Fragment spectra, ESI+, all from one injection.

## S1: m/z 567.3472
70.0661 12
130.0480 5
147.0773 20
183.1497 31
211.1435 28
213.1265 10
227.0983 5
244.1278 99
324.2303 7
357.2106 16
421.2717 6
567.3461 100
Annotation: Likely formula C27H46N6O7 ([M+H]+, ion C27H47N6O7+). (p = 0.98). Observed at 624 s.
Assigned peaks: 567.3461 = C27H47N6O7+ precursor | 357.2106 = C11H29N6O7+ | 227.0983 = C5H15N4O6+ | 211.1435 = C11H19N2O2+ | 183.1497 = C10H19N2O+ | 147.0773 = C5H11N2O3+ | 70.0661 = C4H8N+
Structure candidates for C27H46N6O7 [M+H]+, most likely first: 0.09 CCC(C)C(NC(=O)C1CCCN1)C(=O)NC(CC(C)C)C(=O)N1CCCC1C(=O)NC(CCC(N)=O)C(=O)O (in silico) | 0.03 CC(C)CC(N)C(=O)N1CCCC1C(=O)NC(CC(C)C)C(=O)N1CCCC1C(=O)NC(CCC(N)=O)C(=O)O (in silico) | 0.88 not listed

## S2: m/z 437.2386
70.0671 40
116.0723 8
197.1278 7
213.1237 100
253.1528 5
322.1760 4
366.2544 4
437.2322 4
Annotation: Likely formula C21H32N4O6 ([M+H]+, ion C21H33N4O6+). (p = 0.97). Observed at 628 s.
Assigned peaks: 322.1760 = C16H24N3O4+ | 213.1237 = C10H17N2O3+ | 197.1278 = C10H17N2O2+
Structure candidates for C21H32N4O6 [M+H]+, most likely first: 0.07 CCC(C)C(NC(=O)C1CCC(=O)N1)C(=O)N1CCCC1C(=O)N1CCCC1C(=O)O (in silico) | 0.04 CC(C)CC(NC(=O)C1CCC(=O)N1)C(=O)N1CCCC1C(=O)N1CCCC1C(=O)O (in silico) | 0.89 not listed

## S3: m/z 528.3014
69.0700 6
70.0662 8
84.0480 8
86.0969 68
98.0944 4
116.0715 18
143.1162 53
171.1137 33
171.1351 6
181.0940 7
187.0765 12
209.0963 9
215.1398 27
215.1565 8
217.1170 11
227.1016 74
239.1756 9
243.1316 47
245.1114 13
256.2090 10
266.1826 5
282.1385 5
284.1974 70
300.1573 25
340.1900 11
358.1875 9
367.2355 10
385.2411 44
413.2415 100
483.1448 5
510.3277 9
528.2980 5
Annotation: Likely formula C24H41N5O8 ([M+H]+, ion C24H42N5O8+). (p = 0.98). Observed at 628 s.
Assigned peaks: 528.2980 = C24H42N5O8+ precursor | 413.2415 = C19H33N4O6+ | 358.1875 = C17H28NO7+ | 340.1900 = C21H26NO3+ | 284.1974 = C14H26N3O3+ | 266.1826 = C9H24N5O4+ | 245.1114 = C8H15N5O4+• | 243.1316 = C6H19N4O6+ | 239.1756 = C13H23N2O2+ | 215.1398 = C10H19N2O3+ | 209.0963 = C15H13O+ | 187.0765 = C12H11O2+ | 181.0940 = C4H13N4O4+ | 171.1137 = C8H15N2O2+ | 116.0715 = C5H10NO2+ | 86.0969 = C5H12N+ | 70.0662 = C4H8N+ | 69.0700 = C5H9+

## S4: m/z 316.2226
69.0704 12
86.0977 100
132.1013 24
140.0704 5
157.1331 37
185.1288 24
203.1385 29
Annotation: Likely formula C15H29N3O4 ([M+H]+, ion C15H30N3O4+). (p = 0.99). Observed at 630 s.
Assigned peaks: 203.1385 = C9H19N2O3+ | 185.1288 = C9H17N2O2+ | 157.1331 = C8H17N2O+ | 140.0704 = C7H10NO2+ | 132.1013 = C6H14NO2+ | 86.0977 = C5H12N+ | 69.0704 = C5H9+
Structure candidates for C15H29N3O4 [M+H]+, most likely first: 0.13 Leu-Ala-Leu, CC(C)CC(N)C(=O)NC(C)C(=O)NC(CC(C)C)C(=O)O | 0.87 not listed

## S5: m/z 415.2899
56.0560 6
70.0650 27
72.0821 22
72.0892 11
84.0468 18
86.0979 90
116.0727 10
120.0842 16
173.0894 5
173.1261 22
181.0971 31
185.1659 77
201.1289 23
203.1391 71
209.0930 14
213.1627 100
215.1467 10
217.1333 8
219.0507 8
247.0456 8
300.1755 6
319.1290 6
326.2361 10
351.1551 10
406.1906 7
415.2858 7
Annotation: Likely formula C20H38N4O5 ([M+H]+, ion C20H39N4O5+). (p = 0.92). Observed at 630 s.
Assigned peaks: 217.1333 = C13H17N2O+ | 213.1627 = C16H21+ | 209.0930 = C10H13N2O3+ | 203.1391 = C9H19N2O3+ | 201.1289 = C14H17O+ | 185.1659 = C10H21N2O+ | 181.0971 = C9H13N2O2+ | 70.0650 = C4H8N+

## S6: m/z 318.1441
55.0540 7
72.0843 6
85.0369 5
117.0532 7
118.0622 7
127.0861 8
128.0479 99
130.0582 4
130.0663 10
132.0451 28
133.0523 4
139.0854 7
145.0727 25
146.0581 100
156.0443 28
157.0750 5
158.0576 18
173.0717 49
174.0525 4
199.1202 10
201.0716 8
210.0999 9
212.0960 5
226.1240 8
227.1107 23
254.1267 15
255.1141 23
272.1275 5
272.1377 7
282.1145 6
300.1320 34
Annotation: Formula only (level 4): C16H19N3O4, [M+H]+. Observed at 632 s.
Assigned peaks: 272.1377 = C15H18N3O2+ loss of CH2O2 | 255.1141 = C15H15N2O2+ loss of CH5NO2 | 254.1267 = C12H18N2O4+• | 226.1240 = C15H16NO+ loss of CH4N2O3 | 173.0717 = C10H9N2O+ | 156.0443 = C10H6NO+ | 132.0451 = C8H6NO+ | 130.0663 = C9H8N+ | 127.0861 = C6H11N2O+ | 118.0622 = C3H8N3O2+ | 55.0540 = C4H7+

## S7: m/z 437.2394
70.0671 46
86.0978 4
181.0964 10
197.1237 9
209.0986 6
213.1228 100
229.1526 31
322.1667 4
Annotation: Likely formula C21H32N4O6 ([M+H]+, ion C21H33N4O6+). (p = 0.94). Observed at 633 s.
Assigned peaks: 322.1667 = C17H24NO5+ | 213.1228 = C10H17N2O3+ | 197.1237 = C5H17N4O4+ | 181.0964 = C9H13N2O2+
Structure candidates for C21H32N4O6 [M+H]+, most likely first: 0.07 CCC(C)C(NC(=O)C1CCC(=O)N1)C(=O)N1CCCC1C(=O)N1CCCC1C(=O)O (in silico) | 0.04 CC(C)CC(NC(=O)C1CCC(=O)N1)C(=O)N1CCCC1C(=O)N1CCCC1C(=O)O (in silico) | 0.89 not listed

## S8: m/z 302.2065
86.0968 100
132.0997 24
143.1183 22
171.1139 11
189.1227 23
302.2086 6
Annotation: Likely formula C14H27N3O4 ([M+H]+, ion C14H28N3O4+). (p = 0.97). Observed at 635 s.
Assigned peaks: 302.2086 = C14H28N3O4+ precursor | 189.1227 = C8H17N2O3+ | 171.1139 = C8H15N2O2+ | 143.1183 = C7H15N2O+ | 86.0968 = C5H12N+
Structure candidates for C14H27N3O4 [M+H]+, most likely first: 0.13 CC(C)CC(N)C(=O)NCC(=O)NC(CC(C)C)C(=O)O | 0.08 Leu-Gly-Ile, CCC(C)C(NC(=O)CNC(=O)C(N)CC(C)C)C(=O)O | 0.07 Ile-Gly-Leu, CCC(C)C(N)C(=O)NCC(=O)NC(CC(C)C)C(=O)O | 0.05 Ile-Gly-Ile, CCC(C)C(N)C(=O)NCC(=O)NC(C(=O)O)C(C)CC | 0.67 not listed

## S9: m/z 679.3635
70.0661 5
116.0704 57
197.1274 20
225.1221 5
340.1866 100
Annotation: The ion is C32H51N6O10+. Class: Polypeptides. (p = 0.97). Observed at 635 s.
Assigned peaks: 340.1866 = C16H26N3O5+ | 116.0704 = C5H10NO2+ | 70.0661 = C4H8N+

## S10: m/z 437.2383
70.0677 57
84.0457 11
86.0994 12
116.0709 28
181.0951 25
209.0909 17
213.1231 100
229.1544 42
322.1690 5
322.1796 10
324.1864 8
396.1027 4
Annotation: Likely formula C21H32N4O6 ([M+H]+, ion C21H33N4O6+). Class: Polypeptides. (p = 0.98). Observed at 636 s.
Assigned peaks: 229.1544 = C11H21N2O3+ | 213.1231 = C10H17N2O3+ | 209.0909 = C10H13N2O3+ | 116.0709 = C5H10NO2+ | 84.0457 = C4H6NO+

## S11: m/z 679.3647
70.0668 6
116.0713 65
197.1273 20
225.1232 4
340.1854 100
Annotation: The ion is C32H51N6O10+. (p = 0.97). Observed at 636 s.
Assigned peaks: 225.1232 = C11H17N2O3+ | 116.0713 = C5H10NO2+

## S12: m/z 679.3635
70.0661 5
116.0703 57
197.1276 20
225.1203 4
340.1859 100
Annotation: The ion is C32H51N6O10+. (p = 0.97). Observed at 637 s.
Assigned peaks: 340.1859 = C16H26N3O5+ | 225.1203 = C6H17N4O5+ | 116.0703 = C5H10NO2+ | 70.0661 = C4H8N+

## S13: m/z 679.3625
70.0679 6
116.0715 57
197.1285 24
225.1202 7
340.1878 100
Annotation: The ion is C32H51N6O10+. (p = 0.97). Observed at 638 s.
Assigned peaks: 340.1878 = C16H26N3O5+ | 225.1202 = C6H17N4O5+ | 197.1285 = C10H17N2O2+ | 116.0715 = C5H10NO2+

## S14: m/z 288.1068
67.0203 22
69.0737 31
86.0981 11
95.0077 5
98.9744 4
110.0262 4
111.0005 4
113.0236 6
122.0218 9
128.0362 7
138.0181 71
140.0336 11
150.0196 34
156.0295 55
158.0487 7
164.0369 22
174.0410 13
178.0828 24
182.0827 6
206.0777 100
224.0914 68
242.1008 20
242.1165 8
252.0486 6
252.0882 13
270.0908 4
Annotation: Likely formula C12H17NO7 ([M+H]+, ion C12H18NO7+). (p = 0.94). Observed at 643 s.
Assigned peaks: 252.0882 = C12H14NO5+ loss of 2 H2O | 242.1008 = C11H16NO5+ loss of CH2O2 | 224.0914 = C11H14NO4+ loss of CH2O2 + H2O | 182.0827 = C9H12NO3+ | 174.0410 = C6H8NO5+ | 156.0295 = C6H6NO4+ | 150.0196 = C7H4NO3+ | 140.0336 = C6H6NO3+ | 138.0181 = C6H4NO3+ | 113.0236 = C5H5O3+

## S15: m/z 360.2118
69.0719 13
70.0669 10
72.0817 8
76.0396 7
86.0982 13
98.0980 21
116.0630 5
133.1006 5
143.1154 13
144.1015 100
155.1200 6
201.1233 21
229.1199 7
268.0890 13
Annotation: The ion is C16H30N3O6+. Another ion of the same compound would help confirm this. (p = 0.91). Observed at 644 s.
Assigned peaks: 229.1199 = C10H17N2O4+ | 201.1233 = C9H17N2O3+ | 144.1015 = C7H14NO2+ | 133.1006 = C10H13+ | 76.0396 = C2H6NO2+ | 72.0817 = C4H10N+

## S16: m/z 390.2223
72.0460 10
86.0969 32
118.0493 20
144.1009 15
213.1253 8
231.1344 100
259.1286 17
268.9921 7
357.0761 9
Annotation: Likely formula C17H31N3O7 ([M+H]+, ion C17H32N3O7+). (p = 0.97). Observed at 644 s.
Assigned peaks: 259.1286 = C11H19N2O5+ | 231.1344 = C10H19N2O4+ | 118.0493 = C4H8NO3+ | 86.0969 = C5H12N+

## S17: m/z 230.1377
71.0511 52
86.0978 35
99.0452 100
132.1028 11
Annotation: The ion is C11H20NO4+. Another ion of the same compound would help confirm this. (p = 0.92). Observed at 645 s.
Assigned peaks: 132.1028 = C6H14NO2+ loss of C5H6O2 | 99.0452 = C5H7O2+

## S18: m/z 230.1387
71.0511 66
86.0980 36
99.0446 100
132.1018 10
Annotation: Likely formula C11H19NO4 ([M+H]+, ion C11H20NO4+). Class: Carboxylic acids and derivatives. (p = 0.99). Observed at 647 s.
Assigned peaks: 132.1018 = C6H14NO2+ loss of C5H6O2 | 99.0446 = C5H7O2+
Structure candidates for C11H19NO4 [M+H]+, most likely first: 0.46 4-methyl-2-(4-oxopentanoylamino)pentanoic acid, CC(=O)CCC(=O)NC(CC(C)C)C(=O)O | 0.54 not listed

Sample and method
Source given for the study: vinegar
Instrument: Agilent 5977B,  TripleTOF5600
Sample metadata: material: commercial vinegar
Study: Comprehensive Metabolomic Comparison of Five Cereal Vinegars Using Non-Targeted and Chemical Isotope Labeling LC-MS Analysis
